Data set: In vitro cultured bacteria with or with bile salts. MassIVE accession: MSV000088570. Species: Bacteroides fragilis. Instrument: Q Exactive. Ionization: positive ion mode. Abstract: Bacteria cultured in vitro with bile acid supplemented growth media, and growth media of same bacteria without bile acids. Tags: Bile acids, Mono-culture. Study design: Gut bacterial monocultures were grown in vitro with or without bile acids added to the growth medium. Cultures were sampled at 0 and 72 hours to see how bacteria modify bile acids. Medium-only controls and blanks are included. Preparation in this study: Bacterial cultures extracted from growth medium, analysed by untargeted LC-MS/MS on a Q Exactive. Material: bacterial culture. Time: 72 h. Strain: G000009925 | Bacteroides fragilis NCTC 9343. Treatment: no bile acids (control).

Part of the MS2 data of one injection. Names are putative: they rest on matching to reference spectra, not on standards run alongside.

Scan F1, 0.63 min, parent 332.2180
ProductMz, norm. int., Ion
70.0654, 27, 
72.0810, 449, C4H10N+
84.0809, 152, C5H10N+
86.0965, 999, C5H12N+
87.0998, 63, 
120.0657, 29, 
129.1024, 65, C6H13N2O+
185.1651, 721, C10H21N2O+
186.1685, 86, 
201.0874, 31, 
213.1599, 186, C11H21N2O2+
215.1390, 90, C10H19N2O3+
233.1495, 31, 
243.1339, 25, 
C15H30N3O5+; most likely C15H29N3O5 as [M+H]+. No structure assigned.
Ranked candidates for C15H29N3O5 [M+H]+: Leu-Val-Thr, CC(C)CC(N)C(=O)NC(C(=O)NC(C(=O)O)C(C)O)C(C)C: 0.09 | Ile-Val-Thr, CCC(C)C(N)C(=O)NC(C(=O)NC(C(=O)O)C(C)O)C(C)C: 0.03 | something else: 0.88

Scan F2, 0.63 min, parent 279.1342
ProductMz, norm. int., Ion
70.0654, 166, C4H8N+ pyrrolinium (proline/pyrrolidine immonium)
72.0810, 172, C4H10N+
86.0965, 45, C5H12N+
91.0542, 29, C7H7+ benzyl/tropylium
114.0551, 37, C5H8NO2+ (*N1CCCC1C(=O)O)
116.0707, 846, C5H10NO2+ (*N1CCCC1C(=O)O)
117.0740, 51, 
119.0493, 54, C8H7O+
120.0810, 79, C8H10N+ phenylalanine immonium
136.0760, 999, C8H10NO+ tyrosine immonium
137.0793, 75, 
147.0442, 33, C9H7O2+
215.1391, 52, 
279.1340, 114, C14H19N2O4+ (precursor)
tyrosyl-proline, C14H18N2O4, [M+H]+, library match (level 2). SMILES NC(Cc1ccc(O)cc1)C(=O)N1CCCC1C(=O)O

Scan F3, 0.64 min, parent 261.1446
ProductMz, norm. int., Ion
84.0445, 724, C4H6NO+
85.0478, 34, 
86.0965, 999, C5H12N+
87.0998, 56, 
102.0550, 173, C4H8NO2+
129.0660, 101, C5H9N2O2+
132.1021, 986, C6H14NO2+
133.1054, 60, 
141.0661, 95, C6H9N2O2+
197.1288, 987, C10H17N2O2+
198.1324, 113, 
225.1233, 82, C11H17N2O3+
243.1338, 729, C11H19N2O4+
244.1374, 93, 
C11H21N2O5+; most likely C11H20N2O5 as [M+H]+. No structure assigned.
Ranked candidates for C11H20N2O5 [M+H]+: glutamylisoleucine, CCC(C)C(NC(=O)C(N)CCC(=O)O)C(=O)O: 0.43 | Glu-Leu, CC(C)CC(NC(=O)C(N)CCC(=O)O)C(=O)O: 0.03 | gamma-Glu-Ile, CCC(C)C(NC(=O)CCC(N)C(=O)O)C(=O)O: 0.03 | something else: 0.51

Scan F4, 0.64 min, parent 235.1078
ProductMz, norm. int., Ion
70.0654, 121, C4H8N+
72.0811, 78, C4H10N+
74.0603, 155, C3H8NO+
84.0809, 87, C5H10N+
86.0965, 107, 
107.0492, 785, C7H7O+
108.0526, 62, 
120.0810, 70, C8H10N+
129.0661, 307, C5H9N2O2+
136.0760, 999, C8H10NO+
137.0793, 91, 
162.0914, 75, C10H12NO+
207.1131, 163, C11H15N2O2+
235.1079, 238, C12H15N2O3+ (precursor)
The ion is C12H15N2O3+. Class: Carboxylic acids and derivatives.

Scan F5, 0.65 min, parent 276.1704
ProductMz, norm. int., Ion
70.0654, 61, C4H8N+
84.0809, 263, C5H10N+
86.0965, 151, C5H12N+
91.0542, 130, C7H7+
112.0758, 69, C6H10NO+
120.0810, 218, C8H10N+
129.1024, 143, C6H13N2O+
130.0654, 57, C9H8N+
175.0868, 203, C10H11N2O+
203.0820, 81, C11H11N2O2+
231.1492, 185, C14H19N2O+
259.1441, 999, C15H19N2O2+
260.1476, 168, 
276.1707, 662, C15H22N3O2+ (precursor)
The ion is C15H22N3O2+.
Ranked candidates for C15H21N3O2 [M+H]+: 3-(4-aminobutyl)-6-benzylpiperazine-2,5-dione, NCCCCC1NC(=O)C(Cc2ccccc2)NC1=O: 0.41 | something else: 0.59

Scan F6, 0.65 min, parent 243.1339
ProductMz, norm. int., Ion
70.0654, 101, C4H8N+
72.0811, 101, C4H10N+
84.0445, 580, C4H6NO+
84.0809, 111, C5H10N+
86.0965, 999, C5H12N+
87.0999, 52, 
129.0661, 61, C5H9N2O2+
129.1025, 115, 
132.1022, 552, C6H14NO2+
197.1289, 429, C10H17N2O2+
198.1325, 56, 
225.1598, 187, 
226.1635, 56, 
243.1339, 93, C11H19N2O4+ (precursor)
Level 3: related to the [M+H]+ ion of Pyroglutamylvaline, CC(C)C(NC(=O)C1CCC(=O)N1)C(=O)O, with +CH2 (+14.0157 Da). 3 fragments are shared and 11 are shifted. That gives C11H18N2O4 ([M+H]+). Reads as one more CH2 (methylated form or homolog). The formula is firmer than the structure. May be an in-source fragment of F3.

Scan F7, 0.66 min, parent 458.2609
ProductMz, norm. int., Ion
70.0654, 999, C4H8N+
84.0809, 150, C5H10N+
86.0965, 694, C5H12N+
101.0711, 180, C4H9N2O+
116.0708, 512, C5H10NO2+
120.0658, 128, C4H10NO3+
129.1025, 302, C6H13N2O+
183.1496, 582, C10H19N2O+
211.1443, 129, C11H19N2O2+
213.0873, 118, C9H13N2O4+
229.1547, 446, C11H21N2O3+
230.1136, 437, C9H16N3O4+
231.0976, 260, C9H15N2O5+
248.1241, 188, C9H18N3O5+
C20H36N5O7+; most likely C20H35N5O7 as [M+H]+. No structure assigned.
Ranked candidates for C20H35N5O7 [M+H]+: CCC(C)C(NC(=O)C1CCCN1)C(=O)NC(CCC(N)=O)C(=O)NC(C(=O)O)C(C)O (in silico): 0.10 | CC(C)CC(NC(=O)C1CCCN1)C(=O)NC(CCC(N)=O)C(=O)NC(C(=O)O)C(C)O (in silico): 0.03 | something else: 0.87

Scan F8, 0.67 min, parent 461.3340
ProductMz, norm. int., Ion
70.0654, 44, C4H8N+
72.0811, 77, C4H10N+
84.0445, 27, 
84.0809, 99, C5H10N+
86.0965, 999, C5H12N+
87.0999, 52, 
110.0714, 28, 
116.0708, 39, 
129.1025, 210, C6H13N2O+
185.1649, 36, 
231.0976, 27, 
231.1704, 384, C11H23N2O3+
232.1740, 39, 
260.1973, 26, 
The ion is C22H45N4O6+.
Ranked candidates for C11H22N2O3 [2M+H]+: H-Ile-Val-OH, CCC(C)C(N)C(=O)NC(C(=O)O)C(C)C: 0.24 | Leucylvaline, CC(C)CC(N)C(=O)NC(C(=O)O)C(C)C: 0.12 | something else: 0.64

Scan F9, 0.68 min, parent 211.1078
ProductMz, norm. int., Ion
69.0702, 87, C5H9+
70.0655, 94, C4H8N+
72.0811, 179, C4H10N+
84.0809, 234, C5H10N+
85.0397, 470, C3H5N2O+
86.0965, 336, C5H12N+
113.0347, 326, C4H5N2O2+
113.1074, 370, C6H13N2+
129.1024, 79, C6H13N2O+
141.1026, 999, C7H13N2O+
169.0972, 539, C8H13N2O2+
177.1025, 110, 
195.1133, 73, 
211.1080, 262, C10H15N2O3+ (precursor)
The ion is C10H15N2O3+.

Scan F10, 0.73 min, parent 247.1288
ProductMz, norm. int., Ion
70.0290, 351, C3H4NO+
74.0239, 158, C2H4NO2+
86.0965, 999, C5H12N+
87.0998, 64, 
88.0393, 51, C3H6NO2+
132.1021, 406, C6H14NO2+
133.1053, 28, 
155.1179, 90, C8H15N2O+
183.1130, 27, 
184.0972, 35, 
201.1237, 677, C9H17N2O3+
202.1273, 72, 
229.1183, 24, 
247.1288, 182, C10H19N2O5+ (precursor)
C10H19N2O5+; most likely C10H18N2O5 as [M+H]+. No structure assigned.
Ranked candidates for C10H18N2O5 [M+H]+: beta-Aspartylleucine, CC(C)CC(NC(=O)CC(N)C(=O)O)C(=O)O: 0.43 | Asp-Ile, CCC(C)C(NC(=O)C(N)CC(=O)O)C(=O)O: 0.03 | something else: 0.54

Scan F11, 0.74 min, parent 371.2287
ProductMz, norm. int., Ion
70.0654, 421, C4H8N+
72.0810, 238, C4H10N+
84.0445, 221, C4H6NO+
84.0809, 899, C5H10N+
86.0601, 79, C4H8NO+
86.0965, 790, C5H12N+
110.0713, 96, C5H8N3+
129.0661, 102, C5H9N2O2+
129.1024, 710, C6H13N2O+
130.0865, 646, C6H12NO2+
147.1130, 498, C6H15N2O2+
197.1289, 367, C10H17N2O2+
275.0997, 245, 
371.2287, 999, C17H31N4O5+ (precursor)
The ion is C17H31N4O5+.
Ranked candidates: Pyroglutamylisoleucyllysine, CCC(C)C(NC(=O)C1CCC(=O)N1)C(=O)NC(CCCCN)C(=O)O as [M+H]+: 0.21 | PyroGlu-Leu-Lys, CC(C)CC(NC(=O)C1CCC(=O)N1)C(=O)NC(CCCCN)C(=O)O as [M+H]+: 0.07 | glutamylisoleucyllysine, CCC(C)C(NC(=O)C(N)CCC(=O)O)C(=O)NC(CCCCN)C(=O)O as [M+H-H2O]+: 0.04 | glutamylleucyllysine, CC(C)CC(NC(=O)C(N)CCC(=O)O)C(=O)NC(CCCCN)C(=O)O as [M+H-H2O]+: 0.04 | something else: 0.64

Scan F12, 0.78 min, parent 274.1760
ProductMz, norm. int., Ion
60.0448, 56, C2H6NO+
70.0654, 127, C4H8N+
72.0810, 422, C4H10N+
84.0809, 999, C5H10N+
86.0965, 317, C5H12N+
118.0863, 84, C5H12NO2+
120.0809, 118, C8H10N+
129.1024, 948, C6H13N2O+
130.1057, 52, 
132.1022, 122, C6H14NO2+
145.0610, 54, C5H9N2O3+
157.0972, 195, C7H13N2O2+
189.1237, 54, C8H17N2O3+
193.1318, 79, 
C12H24N3O4+; most likely C12H23N3O4 as [M+H]+. No structure assigned.
Ranked candidates for C12H23N3O4 [M+H]+: Gly-Val-Val, CC(C)C(NC(=O)C(NC(=O)CN)C(C)C)C(=O)O: 0.06 | Ala-Ala-Ile, CCC(C)C(NC(=O)C(C)NC(=O)C(C)N)C(=O)O: 0.04 | something else: 0.90

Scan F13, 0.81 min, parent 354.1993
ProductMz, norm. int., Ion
70.0654, 593, C4H8N+
84.0445, 240, C4H6NO+
84.0809, 538, C5H10N+
86.0965, 702, C5H12N+
110.0715, 301, C5H8N3+
116.0709, 393, C5H10NO2+
120.0809, 300, C8H10N+
129.1024, 468, C6H13N2O+
142.0476, 357, C4H9NNaO3+
162.0220, 573, 
178.0726, 461, 
192.0327, 721, 
224.0778, 999, 
354.1998, 501, C15H29N3NaO5+ (precursor)
C15H29N3NaO5+; most likely C15H29N3O5 as [M+Na]+. No structure assigned. This ion alone may not settle the call.

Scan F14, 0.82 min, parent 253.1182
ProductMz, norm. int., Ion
60.0448, 619, C2H6NO+
70.0654, 29, C4H8N+
86.0965, 42, C5H12N+
87.0554, 43, C3H7N2O+
120.0809, 845, C8H10N+ phenylalanine immonium
121.0843, 82, 
140.0685, 38, 
154.0839, 38, 
162.0913, 34, C10H12NO+
166.0863, 999, C9H12NO2+ (*NC(Cc1ccccc1)C(=O)O)
167.0896, 106, 
207.1130, 261, C11H15N2O2+
235.1078, 49, C12H15N2O3+
253.1181, 138, C12H17N2O4+ (precursor)
Putatively Ser-phe (C12H16N2O4, [M+H]+): NC(CO)C(=O)NC(Cc1ccccc1)C(=O)O

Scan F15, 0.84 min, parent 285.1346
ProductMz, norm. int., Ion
70.0654, 45, C4H8N+
82.0526, 42, 
83.0605, 46, C4H7N2+
86.0965, 40, C5H12N+
110.0714, 667, C5H8N3+
111.0747, 34, 
116.0707, 62, C5H10NO2+
120.0809, 174, C8H10N+
129.1024, 35, 
166.0612, 141, C7H8N3O2+
212.1184, 242, C13H14N3+
257.1395, 138, C14H17N4O+
268.1079, 90, C15H14N3O2+
285.1345, 999, C15H17N4O2+ (precursor)
The ion is C15H17N4O2+.
Ranked candidates: CYCLO(-HIS-PHE), O=C1NC(Cc2cnc[nH]2)C(=O)NC1Cc1ccccc1 as [M+H]+: 0.49 | Phe-his, NC(Cc1ccccc1)C(=O)NC(Cc1cnc[nH]1)C(=O)O as [M+H-H2O]+: 0.14 | something else: 0.37

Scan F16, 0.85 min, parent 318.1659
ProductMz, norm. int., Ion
70.0654, 137, C4H8N+
84.0445, 211, C4H6NO+
86.0965, 921, C5H12N+
102.0550, 297, C4H8NO2+
124.0395, 260, C6H6NO2+
132.1022, 641, C6H14NO2+
141.0661, 999, C6H9N2O2+
159.0764, 864, C6H11N2O3+
159.0914, 162, C10H11N2+
167.0816, 301, C8H11N2O2+
173.1287, 129, C8H17N2O2+
187.0716, 619, C7H11N2O4+
201.1238, 195, C9H17N2O3+
247.1288, 161, C10H19N2O5+
C13H24N3O6+; most likely C13H23N3O6 as [M+H]+. No structure assigned.

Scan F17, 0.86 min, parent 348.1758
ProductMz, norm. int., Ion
60.0448, 325, C2H6NO+
70.0654, 247, C4H8N+
72.0810, 169, C4H10N+
74.0603, 246, C3H8NO+
84.0809, 174, C5H10N+
86.0965, 551, C5H12N+
126.0552, 453, C6H8NO2+
132.1022, 225, C6H14NO2+
144.0658, 202, C6H10NO3+
154.0500, 368, C7H8NO3+
171.0764, 373, C7H11N2O3+
173.1286, 424, C8H17N2O2+
189.0873, 999, C7H13N2O4+
217.0819, 726, C8H13N2O5+
C14H26N3O7+; most likely C14H25N3O7 as [M+H]+. No structure assigned.

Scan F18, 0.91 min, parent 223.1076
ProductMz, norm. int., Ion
120.0809, 999, C8H10N+ phenylalanine immonium
121.0842, 83, 
131.0494, 24, C9H7O+
166.0863, 557, C9H12NO2+ (*NC(Cc1ccccc1)C(=O)O)
167.0896, 58, 
177.1023, 200, C10H13N2O+
178.1057, 25, 
223.1076, 25, C11H15N2O3+ (precursor)
Neutral formula C11H14N2O3 ([M+H]+); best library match Glycyl-L-phenylalanine, SMILES NCC(=O)NC(Cc1ccccc1)C(=O)O.

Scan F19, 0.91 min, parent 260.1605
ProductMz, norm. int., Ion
72.0810, 112, C4H10N+
84.0445, 70, C4H6NO+
84.0809, 109, C5H10N+
86.0965, 999, C5H12N+
101.0710, 206, C4H9N2O+
129.0661, 328, C5H9N2O2+
129.1024, 107, C6H13N2O+
132.1022, 872, C6H14NO2+
143.1181, 413, C7H15N2O+
167.0816, 381, C8H11N2O2+
189.1236, 668, C8H17N2O3+
190.1272, 67, 
195.0768, 281, 
213.0873, 73, 
C11H22N3O4+; most likely C11H21N3O4 as [M+H]+. No structure assigned.
Ranked candidates for C11H21N3O4 [M+H]+: Ala-Gly-Ile, CCC(C)C(NC(=O)CNC(=O)C(C)N)C(=O)O: 0.11 | Ala-Gly-Leu, CC(C)CC(NC(=O)CNC(=O)C(C)N)C(=O)O: 0.03 | something else: 0.86

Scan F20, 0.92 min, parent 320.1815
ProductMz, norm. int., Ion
70.0654, 288, C4H8N+
72.0810, 779, C4H10N+
74.0603, 519, C3H8NO+
84.0808, 253, C5H10N+
86.0965, 775, C5H12N+
116.0707, 368, C5H10NO2+
132.1022, 487, C6H14NO2+
143.0818, 548, C6H11N2O2+
143.1181, 999, C7H15N2O+
150.0585, 280, 
161.0921, 872, C6H13N2O3+
171.1128, 248, C8H15N2O2+
189.0873, 687, C7H13N2O4+
219.1339, 393, C9H19N2O4+
C13H26N3O6+; most likely C13H25N3O6 as [M+H]+. No structure assigned.
Ranked candidates for C13H25N3O6 [M+H]+: Thr-Ser-Ile, CCC(C)C(NC(=O)C(CO)NC(=O)C(N)C(C)O)C(=O)O: 0.07 | Thr-Ser-Leu, CC(C)CC(NC(=O)C(CO)NC(=O)C(N)C(C)O)C(=O)O: 0.06 | something else: 0.87

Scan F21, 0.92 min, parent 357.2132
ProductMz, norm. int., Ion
70.0654, 818, C4H8N+
72.0810, 91, C4H10N+
84.0809, 131, C5H10N+
86.0965, 999, C5H12N+
116.0708, 170, C5H10NO2+
127.0868, 120, C6H11N2O+
129.1024, 373, C6H13N2O+
131.1182, 183, C6H15N2O+
143.1182, 128, C7H15N2O+
155.0816, 737, C7H11N2O2+
203.1393, 86, C9H19N2O3+
242.1499, 194, C11H20N3O3+
268.1655, 194, C13H22N3O3+
357.2134, 184, C16H29N4O5+ (precursor)
C16H29N4O5+; most likely C16H28N4O5 as [M+H]+. No structure assigned.
Ranked candidates for C16H28N4O5 [M+H]+: Ile-Gln-Pro, CCC(C)C(N)C(=O)NC(CCC(N)=O)C(=O)N1CCCC1C(=O)O: 0.29 | Leu-Gln-Pro, CC(C)CC(N)C(=O)NC(CCC(N)=O)C(=O)N1CCCC1C(=O)O: 0.06 | something else: 0.65

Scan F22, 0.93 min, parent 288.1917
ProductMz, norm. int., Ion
70.0654, 523, C4H8N+
72.0810, 994, C4H10N+
84.0809, 298, C5H10N+
86.0965, 543, C5H12N+
110.0713, 120, C5H8N3+
120.0809, 194, C8H10N+
129.1024, 348, C6H13N2O+
131.0817, 131, C5H11N2O2+
132.1022, 99, C6H14NO2+
136.0760, 191, C8H10NO+
143.1181, 999, C7H15N2O+
159.0763, 124, C6H11N2O3+
166.1138, 136, 
171.1129, 349, C8H15N2O2+
C13H26N3O4+; most likely C13H25N3O4 as [M+H]+. No structure assigned.
Ranked candidates for C13H25N3O4 [M+H]+: Ala-Val-Val, CC(N)C(=O)NC(C(=O)NC(C(=O)O)C(C)C)C(C)C: 0.35 | Val-Ala-Val, CC(NC(=O)C(N)C(C)C)C(=O)NC(C(=O)O)C(C)C: 0.04 | something else: 0.61

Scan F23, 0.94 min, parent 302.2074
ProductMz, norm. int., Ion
70.0654, 64, C4H8N+
72.0810, 154, C4H10N+
86.0601, 109, C4H8NO+
86.0965, 999, C5H12N+
87.0998, 67, 
116.0707, 105, C5H10NO2+
132.1021, 41, C6H14NO2+
145.0973, 63, C6H13N2O2+
185.1651, 213, C10H21N2O+
189.1236, 104, C8H17N2O3+
199.1808, 198, C11H23N2O+
213.1598, 60, C11H21N2O2+
227.1752, 53, C12H23N2O2+
245.1283, 97, 
C14H28N3O4+; most likely C14H27N3O4 as [M+H]+. No structure assigned.

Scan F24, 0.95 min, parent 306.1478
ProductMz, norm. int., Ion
56.0499, 127, C3H6N+
70.0654, 206, C4H8N+
72.0810, 836, C4H10N+
84.0808, 126, C5H10N+
86.0964, 203, C5H12N+
98.0601, 121, C5H8NO+
104.0528, 470, C4H10NS+
129.1024, 999, C6H13N2O+
133.0319, 159, C5H9O2S+
134.0450, 96, C4H8NO4+
146.0637, 203, C6H12NOS+
150.0584, 555, C5H12NO2S+
157.0972, 239, C7H13N2O2+
207.0798, 148, C7H15N2O3S+
C12H24N3O4S+; most likely C12H23N3O4S as [M+H]+. No structure assigned.
Ranked candidates for C12H23N3O4S [M+H]+: Val-Gly-Met, CSCCC(NC(=O)CNC(=O)C(N)C(C)C)C(=O)O: 0.23 | Gly-Val-Met, CSCCC(NC(=O)C(NC(=O)CN)C(C)C)C(=O)O: 0.10 | something else: 0.67

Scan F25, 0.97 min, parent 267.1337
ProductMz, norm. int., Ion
56.0499, 100, C3H6N+
58.0656, 36, C3H8N+
74.0603, 999, C3H8NO+
75.0636, 33, 
84.0445, 27, C4H6NO+
86.0965, 28, C5H12N+
120.0809, 375, C8H10N+ phenylalanine immonium
121.0842, 35, 
166.0863, 504, C9H12NO2+ (*NC(Cc1ccccc1)C(=O)O)
167.0897, 55, 
221.1284, 80, C12H17N2O2+
249.1233, 47, C13H17N2O3+
267.1338, 108, C13H19N2O4+ (precursor)
Putatively H-Thr-Phe-OH (C13H18N2O4, [M+H]+): CC(O)C(N)C(=O)NC(Cc1ccccc1)C(=O)O

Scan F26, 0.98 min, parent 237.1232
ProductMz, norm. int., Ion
70.0654, 118, C4H8N+
72.0811, 92, C4H10N+
84.0808, 44, C5H10N+
86.0965, 41, C5H12N+
120.0809, 882, C8H10N+
121.0844, 80, 
129.1023, 33, 
131.0495, 31, 
146.0604, 36, 
166.0863, 999, C9H12NO2+
167.0897, 116, 
190.1229, 129, 
191.1182, 59, C11H15N2O+
237.1230, 53, C12H17N2O3+ (precursor)
C12H17N2O3+; most likely C12H16N2O3 as [M+H]+. No structure assigned.
Ranked candidates for C12H16N2O3 [M+H]+: Ala-phe, CC(N)C(=O)NC(Cc1ccccc1)C(=O)O: 0.30 | something else: 0.70

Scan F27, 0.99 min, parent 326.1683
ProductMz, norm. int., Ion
70.0654, 999, C4H8N+
72.0810, 95, C4H10N+
84.0809, 132, C5H10N+
86.0965, 326, C5H12N+
110.0714, 90, C5H8N3+
116.0708, 196, C5H10NO2+
129.1025, 120, C6H13N2O+
169.0585, 95, C5H10N2NaO3+
183.1495, 277, C10H19N2O+
211.1442, 236, C11H19N2O2+
213.0849, 256, C7H14N2NaO4+
213.1236, 597, C10H17N2O3+
282.1424, 115, C11H21N3NaO4+
326.1687, 437, C13H25N3NaO5+ (precursor)
C13H25N3NaO5+; most likely C13H25N3O5 as [M+Na]+. No structure assigned.

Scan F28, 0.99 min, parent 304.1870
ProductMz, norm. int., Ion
72.0810, 192, C4H10N+
74.0602, 291, C3H8NO+
86.0965, 365, C5H12N+
100.0757, 240, C5H10NO+
101.0709, 145, C4H9N2O+
127.0867, 100, C6H11N2O+
129.1024, 103, C6H13N2O+
130.0653, 100, C9H8N+
132.1021, 229, C6H14NO2+
145.0973, 999, C6H13N2O2+
173.0922, 590, C7H13N2O3+
233.1493, 84, C10H21N2O4+
245.1284, 104, 
277.0269, 136, 
C13H26N3O5+; most likely C13H25N3O5 as [M+H]+. No structure assigned.
Ranked candidates for C13H25N3O5 [M+H]+: Thr-Ala-Ile, CCC(C)C(NC(=O)C(C)NC(=O)C(N)C(C)O)C(=O)O: 0.09 | Thr-Ala-Leu, CC(C)CC(NC(=O)C(C)NC(=O)C(N)C(C)O)C(=O)O: 0.05 | Ala-Thr-Ile, CCC(C)C(NC(=O)C(NC(=O)C(C)N)C(C)O)C(=O)O: 0.03 | something else: 0.83

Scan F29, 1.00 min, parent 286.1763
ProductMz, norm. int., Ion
70.0654, 999, C4H8N+
72.0810, 611, C4H10N+
84.0809, 153, C5H10N+
86.0965, 536, C5H12N+
116.0707, 727, C5H10NO2+
118.0864, 128, C5H12NO2+
127.0868, 175, C6H11N2O+
129.1024, 200, C6H13N2O+
143.1181, 315, C7H15N2O+
155.0816, 163, C7H11N2O2+
171.1129, 165, C8H15N2O2+
173.0922, 378, C7H13N2O3+
189.1235, 84, C8H17N2O3+
211.1078, 239, C10H15N2O3+
C13H24N3O4+; most likely C13H23N3O4 as [M+H]+. No structure assigned.
Ranked candidates for C13H23N3O4 [M+H]+: Gly-Pro-Ile, CCC(C)C(NC(=O)C1CCCN1C(=O)CN)C(=O)O: 0.15 | Gly-Pro-Leu, CC(C)CC(NC(=O)C1CCCN1C(=O)CN)C(=O)O: 0.10 | something else: 0.75

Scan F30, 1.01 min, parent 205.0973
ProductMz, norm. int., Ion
118.0652, 81, C8H8N+
132.0810, 43, C9H10N+
144.0809, 122, C10H10N+
146.0602, 813, C9H8NO+
147.0634, 77, 
159.0916, 80, C10H11N2+
170.0600, 40, C11H8NO+
188.0708, 999, C11H10NO2+
189.0741, 126, 
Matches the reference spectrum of Tryptophan. Formula C11H12N2O2, ion [M+H]+, structure NC(Cc1c[nH]c2ccccc12)C(=O)O. Ambiguous: O=C(O)CNCc1c[nH]c2ccccc12 fits too.
